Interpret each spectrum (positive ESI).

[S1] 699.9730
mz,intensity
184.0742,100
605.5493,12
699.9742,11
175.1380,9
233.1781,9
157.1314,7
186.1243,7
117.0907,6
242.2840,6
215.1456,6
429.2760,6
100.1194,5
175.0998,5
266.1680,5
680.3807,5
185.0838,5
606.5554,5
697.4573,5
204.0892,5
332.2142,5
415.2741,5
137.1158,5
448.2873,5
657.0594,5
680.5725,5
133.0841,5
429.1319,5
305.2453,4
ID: Level 4: C18H21BrFN5O16 | [M+K]+. RT = 9.1 min.
Peaks: 117.0907 = C6H13O2+; 175.0998 = C6H12FN4O+; 186.1243 = C8H16N3O2+; 215.1456 = C12H20FO2+; 699.9742 = C18H21BrFKN5O16+ precursor

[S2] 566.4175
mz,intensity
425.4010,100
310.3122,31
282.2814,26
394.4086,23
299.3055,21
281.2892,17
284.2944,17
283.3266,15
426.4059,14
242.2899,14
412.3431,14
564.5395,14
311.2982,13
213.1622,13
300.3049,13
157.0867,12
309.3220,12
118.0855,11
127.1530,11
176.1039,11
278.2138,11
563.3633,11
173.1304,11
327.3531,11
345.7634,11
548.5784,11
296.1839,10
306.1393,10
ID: [M+H]+ of LPE 24:0, C29H60NO7P (rule-based lipid annotation). RT = 9.9 min.
Peaks: 118.0855 = C5H12NO2+; 157.0867 = C8H13O3+; 213.1622 = C16H21+; 278.2138 = C17H28NO2+; 282.2814 = C18H36NO+; 284.2944 = C18H38NO+; 296.1839 = C16H26NO4+; 310.3122 = C20H40NO+; 412.3431 = C24H46NO4+ (loss of C5H15O3P); 425.4010 = C27H53O3+ (loss of C2H8NO4P)

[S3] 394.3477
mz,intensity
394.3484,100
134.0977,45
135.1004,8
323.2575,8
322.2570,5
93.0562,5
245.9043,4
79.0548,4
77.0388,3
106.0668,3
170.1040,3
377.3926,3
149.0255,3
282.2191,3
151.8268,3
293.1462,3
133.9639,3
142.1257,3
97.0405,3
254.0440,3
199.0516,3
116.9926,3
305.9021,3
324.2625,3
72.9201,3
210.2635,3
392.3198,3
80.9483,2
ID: C28H44N+; most likely C28H43N as [M+H]+. No structure assigned. Class: Benzene and substituted derivatives. Confidence 0.93. RT = 10.5 min.
Ranked candidates for C28H43N [M+H]+: 30% DODPA, CC(C)(C)CC(C)(C)c1ccc(Nc2ccc(C(C)(C)CC(C)(C)C)cc2)cc1; 5% CCC(C)CC(C)(C)c1ccc(Nc2ccc(C(C)(C)CC(C)(C)C)cc2)cc1; 65% other
Peaks: 77.0388 = C6H5+; 79.0548 = C6H7+; 134.0977 = C9H12N+; 394.3484 = C28H44N+ precursor

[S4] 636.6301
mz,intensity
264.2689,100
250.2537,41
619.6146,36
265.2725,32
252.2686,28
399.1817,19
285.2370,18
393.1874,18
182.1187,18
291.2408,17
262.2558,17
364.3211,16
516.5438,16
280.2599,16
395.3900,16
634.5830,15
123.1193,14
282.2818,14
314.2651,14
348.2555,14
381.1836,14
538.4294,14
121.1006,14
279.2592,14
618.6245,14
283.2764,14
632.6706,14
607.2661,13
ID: Lipid: Cer 41:1;O2 (C41H81NO3, [M+H]+). RT = 10.7 min.
Peaks: 121.1006 = C9H13+; 182.1187 = C10H16NO2+; 250.2537 = C17H32N+; 252.2686 = C17H34N+; 264.2689 = C18H34N+; 395.3900 = C26H51O2+

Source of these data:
Study organism: Homo sapiens
Mass spectrometer: maXis
Preparation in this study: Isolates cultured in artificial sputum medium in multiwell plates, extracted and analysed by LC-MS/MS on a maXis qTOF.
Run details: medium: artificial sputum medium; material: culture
Study: CF Strains ASM Media
